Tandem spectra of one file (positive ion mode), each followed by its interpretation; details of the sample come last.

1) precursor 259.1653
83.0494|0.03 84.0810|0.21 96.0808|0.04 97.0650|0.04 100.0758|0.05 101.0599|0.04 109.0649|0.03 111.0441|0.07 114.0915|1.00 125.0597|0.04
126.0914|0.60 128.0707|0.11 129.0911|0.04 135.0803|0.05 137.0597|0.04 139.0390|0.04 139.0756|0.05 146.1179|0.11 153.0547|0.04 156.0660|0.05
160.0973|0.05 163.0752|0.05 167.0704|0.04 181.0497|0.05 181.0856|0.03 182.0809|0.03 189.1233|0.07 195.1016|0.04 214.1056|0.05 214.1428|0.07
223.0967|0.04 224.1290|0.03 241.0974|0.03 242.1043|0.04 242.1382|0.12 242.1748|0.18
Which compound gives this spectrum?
Likely formula C12H22N2O4 ([M+H]+, ion C12H23N2O4+). Retention 3.0 min.
Possible structures for C12H22N2O4 [M+H]+ (probability): 4-(6-acetamidohexanoylamino)butanoic acid, CC(=O)NCCCCCC(=O)NCCCC(=O)O (in silico) (5%) | 2-[6-(butanoylamino)hexanoylamino]acetic acid, CCCC(=O)NCCCCCC(=O)NCC(=O)O (4%) | CCCC(=O)NC(CCCCNC(C)=O)C(=O)O (in silico) (3%) | none of these (88%)
Peak assignments: 84.0810 = C5H10N+ | 96.0808 = C6H10N+ | 100.0758 = C5H10NO+ | 101.0599 = C5H9O2+ | 111.0441 = C6H7O2+ | 114.0915 = C6H12NO+ | 126.0914 = C7H12NO+ | 128.0707 = C6H10NO2+ | 135.0803 = C9H11O+ | 139.0390 = C7H7O3+ | 139.0756 = C8H11O2+ | 146.1179 = C7H16NO2+ | 156.0660 = C7H10NO3+ | 160.0973 = C7H14NO3+ loss of C5H9NO | 163.0752 = C10H11O2+ loss of C2H12N2O2 | 167.0704 = C9H11O3+ loss of C3H12N2O | 189.1233 = C8H17N2O3+ loss of C4H6O | 242.1382 = C12H20NO4+ loss of NH3

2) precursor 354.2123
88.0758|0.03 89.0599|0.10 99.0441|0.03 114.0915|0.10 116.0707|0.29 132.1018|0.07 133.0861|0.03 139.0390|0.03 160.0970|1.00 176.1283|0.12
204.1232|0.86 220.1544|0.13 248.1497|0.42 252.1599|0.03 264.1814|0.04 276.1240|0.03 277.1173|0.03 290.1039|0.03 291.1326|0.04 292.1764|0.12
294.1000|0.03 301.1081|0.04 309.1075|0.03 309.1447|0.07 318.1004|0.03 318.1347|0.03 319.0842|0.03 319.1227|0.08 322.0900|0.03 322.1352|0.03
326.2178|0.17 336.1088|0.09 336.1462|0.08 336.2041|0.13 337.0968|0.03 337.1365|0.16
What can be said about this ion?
The ion is C15H32NO8+. Retention 3.0 min.
Peak assignments: 89.0599 = C4H9O2+ | 114.0915 = C6H12NO+ | 116.0707 = C5H10NO2+ | 132.1018 = C6H14NO2+ | 160.0970 = C7H14NO3+ | 176.1283 = C8H18NO3+ | 204.1232 = C9H18NO4+ | 220.1544 = C10H22NO4+ | 248.1497 = C11H22NO5+ | 292.1764 = C13H26NO6+ loss of C2H6O2 | 326.2178 = C14H32NO7+ loss of CO

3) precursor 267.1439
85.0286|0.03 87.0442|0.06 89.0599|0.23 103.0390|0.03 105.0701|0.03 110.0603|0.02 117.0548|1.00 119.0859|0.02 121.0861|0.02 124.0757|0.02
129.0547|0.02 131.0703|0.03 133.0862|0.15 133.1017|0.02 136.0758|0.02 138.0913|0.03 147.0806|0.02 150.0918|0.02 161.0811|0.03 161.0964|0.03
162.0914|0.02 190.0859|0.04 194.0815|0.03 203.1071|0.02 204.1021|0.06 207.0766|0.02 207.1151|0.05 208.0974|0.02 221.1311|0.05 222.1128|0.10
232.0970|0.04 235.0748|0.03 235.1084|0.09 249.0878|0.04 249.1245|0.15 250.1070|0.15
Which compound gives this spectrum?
Likely formula C11H22O7 ([M+H]+, ion C11H23O7+). Retention 3.0 min.
Possible structures for C11H22O7 [M+H]+ (probability): COC(=O)COCCOCCOCCOCCO (22%) | none of these (78%)
Peak assignments: 87.0442 = C4H7O2+ | 89.0599 = C4H9O2+ | 117.0548 = C5H9O3+ | 133.0862 = C6H13O3+

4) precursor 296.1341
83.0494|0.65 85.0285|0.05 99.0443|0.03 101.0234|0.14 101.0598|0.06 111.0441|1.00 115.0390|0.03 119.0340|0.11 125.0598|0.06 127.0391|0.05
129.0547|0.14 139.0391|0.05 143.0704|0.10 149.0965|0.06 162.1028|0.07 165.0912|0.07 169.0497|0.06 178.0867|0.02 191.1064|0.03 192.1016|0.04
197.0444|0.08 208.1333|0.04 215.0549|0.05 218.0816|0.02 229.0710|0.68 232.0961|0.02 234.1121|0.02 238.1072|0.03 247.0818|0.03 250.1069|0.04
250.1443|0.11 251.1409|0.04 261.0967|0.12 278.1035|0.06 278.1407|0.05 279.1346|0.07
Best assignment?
Likely formula C11H18O8 ([M+NH4]+, ion C11H22NO8+). Retention 3.1 min.
Peak assignments: 83.0494 = C5H7O+ | 85.0285 = C4H5O2+ | 101.0234 = C4H5O3+ | 101.0598 = C5H9O2+ | 111.0441 = C6H7O2+ | 119.0340 = C4H7O4+ | 125.0598 = C7H9O2+ | 127.0391 = C6H7O3+ | 129.0547 = C6H9O3+ | 139.0391 = C7H7O3+ | 143.0704 = C7H11O3+ | 149.0965 = C10H13O+ | 165.0912 = C10H13O2+ | 169.0497 = C8H9O4+ | 197.0444 = C9H9O5+ loss of C2H13NO3 | 215.0549 = C9H11O6+ loss of C2H11NO2 | 229.0710 = C10H13O6+ loss of CH9NO2 | 261.0967 = C11H17O7+ loss of H2O + NH3

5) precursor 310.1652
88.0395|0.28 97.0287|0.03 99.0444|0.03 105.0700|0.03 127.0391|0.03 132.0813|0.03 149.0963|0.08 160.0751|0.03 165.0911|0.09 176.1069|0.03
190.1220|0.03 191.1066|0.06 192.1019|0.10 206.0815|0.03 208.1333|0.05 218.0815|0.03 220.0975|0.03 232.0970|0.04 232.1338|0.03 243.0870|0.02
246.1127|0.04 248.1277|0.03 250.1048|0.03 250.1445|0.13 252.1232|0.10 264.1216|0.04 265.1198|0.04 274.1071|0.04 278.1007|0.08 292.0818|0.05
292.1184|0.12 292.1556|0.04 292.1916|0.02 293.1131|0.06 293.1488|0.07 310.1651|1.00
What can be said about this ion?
The ion is C16H24NO5+. Retention 3.1 min.
Peak assignments: 88.0395 = C3H6NO2+ | 97.0287 = C5H5O2+ | 99.0444 = C5H7O2+ | 105.0700 = C8H9+ | 127.0391 = C6H7O3+ | 132.0813 = C9H10N+ | 149.0963 = C10H13O+ | 160.0751 = C10H10NO+ | 165.0911 = C10H13O2+ | 176.1069 = C11H14NO+ | 190.1220 = C12H16NO+ | 191.1066 = C12H15O2+ | 192.1019 = C11H14NO2+ | 206.0815 = C11H12NO3+ | 208.1333 = C12H18NO2+ | 220.0975 = C12H14NO3+ loss of C4H10O2 | 232.0970 = C13H14NO3+ loss of C3H10O2 | 232.1338 = C14H18NO2+ loss of C2H6O3 | 246.1127 = C14H16NO3+ loss of C2H8O2 | 248.1277 = C14H18NO3+ loss of C2H6O2 | 250.1445 = C14H20NO3+ loss of C2H4O2 | 252.1232 = C13H18NO4+ loss of C3H6O | 292.1556 = C16H22NO4+ loss of H2O | 310.1651 = precursor

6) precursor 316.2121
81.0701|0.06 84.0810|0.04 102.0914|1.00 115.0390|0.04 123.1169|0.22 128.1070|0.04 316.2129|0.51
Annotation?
Likely formula C16H29NO5 ([M+H]+, ion C16H30NO5+). Likely class: Fatty Acyls. Retention 3.1 min.
Possible structures for C16H29NO5 [M+H]+ (probability): COC(=O)CCC(=O)OCCN1C(C)(C)CC(O)CC1(C)C (6%) | CC1(C)CC(OC(=O)CCCC(=O)O)CC(C)(C)N1CCO (in silico) (3%) | COC(=O)CCC(=O)OC1CC(C)(C)N(CCO)C(C)(C)C1 (in silico) (3%) | none of these (88%)
Peak assignments: 81.0701 = C6H9+ | 84.0810 = C5H10N+ | 102.0914 = C5H12NO+ | 115.0390 = C5H7O3+ | 123.1169 = C9H15+ | 316.2129 = precursor

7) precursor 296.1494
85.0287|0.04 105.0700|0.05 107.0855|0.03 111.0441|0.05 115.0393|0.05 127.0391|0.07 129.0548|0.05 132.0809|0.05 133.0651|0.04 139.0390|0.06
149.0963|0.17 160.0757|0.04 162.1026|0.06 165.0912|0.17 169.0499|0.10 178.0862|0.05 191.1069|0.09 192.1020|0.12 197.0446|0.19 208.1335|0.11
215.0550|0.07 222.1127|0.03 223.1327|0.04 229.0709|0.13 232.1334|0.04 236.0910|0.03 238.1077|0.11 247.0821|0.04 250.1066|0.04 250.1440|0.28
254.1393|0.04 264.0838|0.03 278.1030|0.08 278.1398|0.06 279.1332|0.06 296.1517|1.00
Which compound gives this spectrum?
Unknown. Retention 3.1 min.

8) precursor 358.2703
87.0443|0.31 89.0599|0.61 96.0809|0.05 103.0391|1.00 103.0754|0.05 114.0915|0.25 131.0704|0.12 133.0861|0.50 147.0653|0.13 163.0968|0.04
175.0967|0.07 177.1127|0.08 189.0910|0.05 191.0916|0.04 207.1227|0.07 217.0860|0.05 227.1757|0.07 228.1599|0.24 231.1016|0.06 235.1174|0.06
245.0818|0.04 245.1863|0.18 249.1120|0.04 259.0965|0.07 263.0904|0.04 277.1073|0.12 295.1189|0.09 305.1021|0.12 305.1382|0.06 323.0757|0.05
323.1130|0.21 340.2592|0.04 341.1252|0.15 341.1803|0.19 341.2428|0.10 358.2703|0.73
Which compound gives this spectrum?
Likely formula C18H35N3O4 ([M+H]+, ion C18H36N3O4+). Retention 3.2 min.
Possible structures for C18H35N3O4 [M+H]+ (probability): 6-[6-(6-aminohexanoylamino)hexanoylamino]hexanoic acid, NCCCCCC(=O)NCCCCCC(=O)NCCCCCC(=O)O (49%) | none of these (51%)
Peak assignments: 87.0443 = C4H7O2+ | 96.0809 = C6H10N+ | 103.0391 = C4H7O3+ | 103.0754 = C5H11O2+ | 114.0915 = C6H12NO+ | 131.0704 = C6H11O3+ | 147.0653 = C6H11O4+ | 163.0968 = C7H15O4+ | 175.0967 = C8H15O4+ | 189.0910 = C12H13O2+ | 227.1757 = C12H23N2O2+ | 228.1599 = C12H22NO3+ | 245.1863 = C12H25N2O3+ | 340.2592 = C18H34N3O3+ loss of H2O | 358.2703 = precursor

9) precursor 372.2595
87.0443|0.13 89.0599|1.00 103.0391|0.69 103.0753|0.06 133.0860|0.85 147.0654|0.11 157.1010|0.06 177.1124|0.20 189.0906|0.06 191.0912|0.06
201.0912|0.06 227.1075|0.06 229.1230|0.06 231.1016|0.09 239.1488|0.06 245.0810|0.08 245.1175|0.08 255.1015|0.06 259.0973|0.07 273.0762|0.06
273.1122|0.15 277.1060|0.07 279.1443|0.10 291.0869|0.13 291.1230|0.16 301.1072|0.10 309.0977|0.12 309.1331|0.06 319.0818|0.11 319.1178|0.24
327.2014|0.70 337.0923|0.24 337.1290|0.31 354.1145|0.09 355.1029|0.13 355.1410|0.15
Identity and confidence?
Likely formula C16H34O8 ([M+NH4]+, ion C16H38NO8+). Likely class: Organooxygen compounds. Retention 3.2 min.
Possible structures for C16H34O8 [M+NH4]+ (probability): CCOCCOCCOCCOCCOCCOCCOCCO (20%) | none of these (80%)
Peak assignments: 87.0443 = C4H7O2+ | 89.0599 = C4H9O2+ | 103.0391 = C4H7O3+ | 103.0753 = C5H11O2+ | 133.0860 = C6H13O3+ | 147.0654 = C6H11O4+ | 157.1010 = C12H13+ | 177.1124 = C8H17O4+ | 189.0906 = C12H13O2+ | 191.0912 = C8H15O5+ | 239.1488 = C10H23O6+ | 327.2014 = C14H31O8+ loss of C2H7N

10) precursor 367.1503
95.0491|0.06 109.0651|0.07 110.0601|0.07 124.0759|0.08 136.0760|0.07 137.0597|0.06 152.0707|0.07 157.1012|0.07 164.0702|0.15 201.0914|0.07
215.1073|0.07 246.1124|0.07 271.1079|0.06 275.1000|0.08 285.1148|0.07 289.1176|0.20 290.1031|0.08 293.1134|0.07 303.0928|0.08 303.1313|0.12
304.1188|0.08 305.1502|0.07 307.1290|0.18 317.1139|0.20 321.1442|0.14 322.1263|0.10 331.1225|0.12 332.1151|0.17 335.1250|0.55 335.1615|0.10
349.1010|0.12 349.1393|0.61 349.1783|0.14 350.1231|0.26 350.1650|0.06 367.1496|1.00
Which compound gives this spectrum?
The ion is C17H23N2O7+. Retention 3.2 min.
Peak assignments: 95.0491 = C6H7O+ | 109.0651 = C7H9O+ | 110.0601 = C6H8NO+ | 124.0759 = C7H10NO+ | 136.0760 = C8H10NO+ | 137.0597 = C8H9O2+ | 152.0707 = C8H10NO2+ | 157.1012 = C12H13+ | 164.0702 = C9H10NO2+ | 201.0914 = C13H13O2+ | 215.1073 = C14H15O2+ | 246.1124 = C14H16NO3+ | 271.1079 = C15H15N2O3+ loss of C2H8O4 | 275.1000 = C11H17NO7+• | 290.1031 = C15H16NO5+ loss of C2H7NO2 | 293.1134 = C14H17N2O5+ loss of C3H6O2 | 303.1313 = C13H21NO7+• | 304.1188 = C16H18NO5+ loss of CH5NO2 | 305.1502 = C16H21N2O4+ loss of CH2O3 | 307.1290 = C15H19N2O5+ loss of C2H4O2 | 317.1139 = C16H17N2O5+ loss of CH6O2 | 321.1442 = C16H21N2O5+ loss of CH2O2 | 335.1250 = C16H19N2O6+ loss of CH4O | 349.1393 = C17H21N2O6+ loss of H2O | 350.1231 = C17H20NO7+ loss of NH3 | 367.1496 = precursor

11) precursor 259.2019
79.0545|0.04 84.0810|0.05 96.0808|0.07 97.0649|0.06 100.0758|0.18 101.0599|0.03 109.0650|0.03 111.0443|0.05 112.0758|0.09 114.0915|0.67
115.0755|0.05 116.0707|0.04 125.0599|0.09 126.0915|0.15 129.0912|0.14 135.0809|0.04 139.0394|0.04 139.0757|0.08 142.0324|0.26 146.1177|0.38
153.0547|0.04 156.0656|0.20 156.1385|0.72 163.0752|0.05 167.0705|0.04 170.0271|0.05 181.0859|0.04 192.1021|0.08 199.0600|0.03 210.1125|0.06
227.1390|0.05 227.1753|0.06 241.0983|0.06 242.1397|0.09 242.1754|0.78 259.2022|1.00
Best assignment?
Likely formula C13H26N2O3 ([M+H]+, ion C13H27N2O3+). Retention 3.2 min.
Peak assignments: 79.0545 = C6H7+ | 84.0810 = C5H10N+ | 96.0808 = C6H10N+ | 97.0649 = C6H9O+ | 100.0758 = C5H10NO+ | 101.0599 = C5H9O2+ | 109.0650 = C7H9O+ | 111.0443 = C6H7O2+ | 112.0758 = C6H10NO+ | 114.0915 = C6H12NO+ | 115.0755 = C6H11O2+ | 116.0707 = C5H10NO2+ | 125.0599 = C7H9O2+ | 126.0915 = C7H12NO+ | 129.0912 = C7H13O2+ | 135.0809 = C9H11O+ | 139.0394 = C7H7O3+ | 139.0757 = C8H11O2+ | 146.1177 = C7H16NO2+ | 156.1385 = C9H18NO+ | 227.1753 = C12H23N2O2+ loss of CH4O | 242.1754 = C13H24NO3+ loss of NH3 | 259.2022 = precursor

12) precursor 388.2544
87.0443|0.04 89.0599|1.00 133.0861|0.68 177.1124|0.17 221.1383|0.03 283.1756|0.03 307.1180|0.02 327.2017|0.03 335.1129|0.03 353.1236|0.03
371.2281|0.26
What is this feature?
Best structure, with high confidence: Octaethylene glycol, OCCOCCOCCOCCOCCOCCOCCOCCO (C16H34O9, [M+NH4]+). Retention 3.2 min.
Possible structures for C16H34O9 [M+NH4]+ (probability): Octaethylene glycol, OCCOCCOCCOCCOCCOCCOCCOCCO (90%) | none of these (10%)
Peak assignments: 87.0443 = C4H7O2+ | 89.0599 = C4H9O2+ | 133.0861 = C6H13O3+ | 177.1124 = C8H17O4+ | 371.2281 = C16H35O9+ loss of NH3

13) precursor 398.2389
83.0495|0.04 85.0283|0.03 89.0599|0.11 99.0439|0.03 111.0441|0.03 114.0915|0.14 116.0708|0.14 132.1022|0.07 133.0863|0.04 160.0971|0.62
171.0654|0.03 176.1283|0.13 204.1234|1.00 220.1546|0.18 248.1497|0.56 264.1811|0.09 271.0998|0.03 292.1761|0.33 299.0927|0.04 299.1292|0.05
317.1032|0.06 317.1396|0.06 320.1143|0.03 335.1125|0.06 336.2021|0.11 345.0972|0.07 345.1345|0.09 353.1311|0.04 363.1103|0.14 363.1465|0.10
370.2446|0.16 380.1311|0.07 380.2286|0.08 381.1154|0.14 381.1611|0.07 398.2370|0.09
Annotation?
The ion is C17H36NO9+. Retention 3.3 min.
Peak assignments: 89.0599 = C4H9O2+ | 114.0915 = C6H12NO+ | 116.0708 = C5H10NO2+ | 132.1022 = C6H14NO2+ | 133.0863 = C6H13O3+ | 160.0971 = C7H14NO3+ | 176.1283 = C8H18NO3+ | 204.1234 = C9H18NO4+ | 220.1546 = C10H22NO4+ | 248.1497 = C11H22NO5+ | 264.1811 = C12H26NO5+ | 292.1761 = C13H26NO6+ | 336.2021 = C15H30NO7+ loss of C2H6O2 | 370.2446 = C16H36NO8+ loss of CO | 380.2286 = C17H34NO8+ loss of H2O | 398.2370 = precursor

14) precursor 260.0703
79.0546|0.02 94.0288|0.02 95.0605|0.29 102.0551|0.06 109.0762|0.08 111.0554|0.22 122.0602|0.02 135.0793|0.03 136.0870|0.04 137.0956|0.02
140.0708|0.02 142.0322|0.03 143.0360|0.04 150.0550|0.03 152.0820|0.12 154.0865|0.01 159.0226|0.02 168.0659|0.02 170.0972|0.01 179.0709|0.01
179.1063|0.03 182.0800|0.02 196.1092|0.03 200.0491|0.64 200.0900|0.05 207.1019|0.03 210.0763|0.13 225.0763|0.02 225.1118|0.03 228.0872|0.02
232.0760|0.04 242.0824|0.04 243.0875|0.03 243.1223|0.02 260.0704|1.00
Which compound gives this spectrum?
Likely formula C9H13N3O4S ([M+H]+, ion C9H14N3O4S+). Retention 3.4 min.
Peak assignments: 95.0605 = C5H7N2+ | 102.0551 = C4H8NO2+ | 109.0762 = C6H9N2+ | 111.0554 = C5H7N2O+ | 136.0870 = C7H10N3+ | 142.0322 = C6H8NOS+ | 150.0550 = C8H8NO2+ | 152.0820 = C7H10N3O+ | 196.1092 = C9H14N3O2+ loss of O2S | 200.0491 = C7H10N3O2S+ loss of C2H4O2 | 232.0760 = C8H14N3O3S+ loss of CO | 260.0704 = precursor

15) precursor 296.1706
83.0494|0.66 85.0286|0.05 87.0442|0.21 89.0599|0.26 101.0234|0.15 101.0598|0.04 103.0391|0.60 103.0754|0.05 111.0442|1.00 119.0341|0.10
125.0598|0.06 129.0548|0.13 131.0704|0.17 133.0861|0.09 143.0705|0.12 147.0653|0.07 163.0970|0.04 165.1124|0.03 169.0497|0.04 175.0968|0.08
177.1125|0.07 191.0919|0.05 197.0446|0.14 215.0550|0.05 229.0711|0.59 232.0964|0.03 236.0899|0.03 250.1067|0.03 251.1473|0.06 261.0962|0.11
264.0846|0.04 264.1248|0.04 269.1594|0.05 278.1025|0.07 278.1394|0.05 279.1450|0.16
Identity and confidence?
Likely formula C12H22O7 ([M+NH4]+, ion C12H26NO7+). Retention 3.4 min.
Peak assignments: 83.0494 = C5H7O+ | 85.0286 = C4H5O2+ | 87.0442 = C4H7O2+ | 89.0599 = C4H9O2+ | 101.0234 = C4H5O3+ | 103.0391 = C4H7O3+ | 103.0754 = C5H11O2+ | 111.0442 = C6H7O2+ | 119.0341 = C4H7O4+ | 125.0598 = C7H9O2+ | 129.0548 = C6H9O3+ | 131.0704 = C6H11O3+ | 133.0861 = C6H13O3+ | 143.0705 = C7H11O3+ | 147.0653 = C6H11O4+ | 163.0970 = C7H15O4+ | 175.0968 = C8H15O4+ | 177.1125 = C8H17O4+ | 191.0919 = C8H15O5+ | 269.1594 = C11H25O7+ loss of HCN | 279.1450 = C12H23O7+ loss of NH3

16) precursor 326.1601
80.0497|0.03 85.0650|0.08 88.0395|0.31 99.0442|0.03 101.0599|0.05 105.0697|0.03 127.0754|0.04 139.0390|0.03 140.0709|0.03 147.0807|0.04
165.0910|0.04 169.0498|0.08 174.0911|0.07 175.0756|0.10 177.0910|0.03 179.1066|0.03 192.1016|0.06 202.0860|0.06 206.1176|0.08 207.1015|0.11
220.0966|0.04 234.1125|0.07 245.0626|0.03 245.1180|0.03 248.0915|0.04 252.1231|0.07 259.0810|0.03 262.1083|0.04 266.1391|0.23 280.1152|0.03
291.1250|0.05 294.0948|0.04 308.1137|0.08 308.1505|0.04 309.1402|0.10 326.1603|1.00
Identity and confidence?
The ion is C16H24NO6+. Retention 3.4 min.
Peak assignments: 80.0497 = C5H6N+ | 85.0650 = C5H9O+ | 88.0395 = C3H6NO2+ | 99.0442 = C5H7O2+ | 101.0599 = C5H9O2+ | 105.0697 = C8H9+ | 127.0754 = C7H11O2+ | 139.0390 = C7H7O3+ | 140.0709 = C7H10NO2+ | 147.0807 = C10H11O+ | 165.0910 = C10H13O2+ | 169.0498 = C8H9O4+ | 174.0911 = C11H12NO+ | 175.0756 = C11H11O2+ | 177.0910 = C11H13O2+ | 179.1066 = C11H15O2+ | 192.1016 = C11H14NO2+ | 206.1176 = C12H16NO2+ | 207.1015 = C12H15O3+ | 220.0966 = C12H14NO3+ | 234.1125 = C13H16NO3+ loss of C3H8O3 | 245.1180 = C15H17O3+ loss of CH7NO3 | 248.0915 = C13H14NO4+ loss of C3H10O2 | 252.1231 = C13H18NO4+ loss of C3H6O2 | 262.1083 = C14H16NO4+ loss of C2H8O2 | 266.1391 = C14H20NO4+ loss of C2H4O2 | 308.1505 = C16H22NO5+ loss of H2O | 326.1603 = precursor

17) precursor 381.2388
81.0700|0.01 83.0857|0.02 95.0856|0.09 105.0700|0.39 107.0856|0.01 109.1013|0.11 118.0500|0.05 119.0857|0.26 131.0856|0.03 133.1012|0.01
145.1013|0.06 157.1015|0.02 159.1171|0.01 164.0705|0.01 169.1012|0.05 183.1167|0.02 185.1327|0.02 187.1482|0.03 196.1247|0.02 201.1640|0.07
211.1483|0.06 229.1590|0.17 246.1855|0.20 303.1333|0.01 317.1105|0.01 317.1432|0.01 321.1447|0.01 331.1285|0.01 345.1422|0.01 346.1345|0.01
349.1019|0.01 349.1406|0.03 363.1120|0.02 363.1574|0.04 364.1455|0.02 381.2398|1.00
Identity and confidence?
Level 4: C20H32N2O5 | [M+H]+. Retention 3.5 min.
Peak assignments: 83.0857 = C6H11+ | 95.0856 = C7H11+ | 105.0700 = C8H9+ | 109.1013 = C8H13+ | 118.0500 = C4H8NO3+ | 119.0857 = C9H11+ | 131.0856 = C10H11+ | 145.1013 = C11H13+ | 169.1012 = C13H13+ | 183.1167 = C14H15+ | 185.1327 = C14H17+ | 187.1482 = C14H19+ | 201.1640 = C15H21+ | 229.1590 = C16H21O+ | 246.1855 = C16H24NO+ | 381.2398 = precursor

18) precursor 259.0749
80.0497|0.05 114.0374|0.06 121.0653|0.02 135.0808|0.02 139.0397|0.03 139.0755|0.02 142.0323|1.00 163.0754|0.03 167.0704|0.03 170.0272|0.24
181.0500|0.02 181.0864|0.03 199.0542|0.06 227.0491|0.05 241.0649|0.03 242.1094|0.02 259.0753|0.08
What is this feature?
Likely formula C10H14N2O4S ([M+H]+, ion C10H15N2O4S+). Likely class: Carboxylic acids and derivatives. Retention 3.5 min.
Peak assignments: 80.0497 = C5H6N+ | 114.0374 = C5H8NS+ | 142.0323 = C6H8NOS+ | 170.0272 = C7H8NO2S+ loss of C3H7NO2 | 199.0542 = C8H11N2O2S+ loss of C2H4O2 | 227.0491 = C9H11N2O3S+ loss of CH4O | 259.0753 = precursor

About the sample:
Source given for the study: Ocean Environmental Samples
Acquired on: Q Exactive
Study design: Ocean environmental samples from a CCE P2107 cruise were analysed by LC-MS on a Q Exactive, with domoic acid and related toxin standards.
Setting: ocean, CCE P2107 cruise
Method: Q Exactive
Study: 220420 CCEP2107JA EnvMetabOrbi
Tags: Ocean
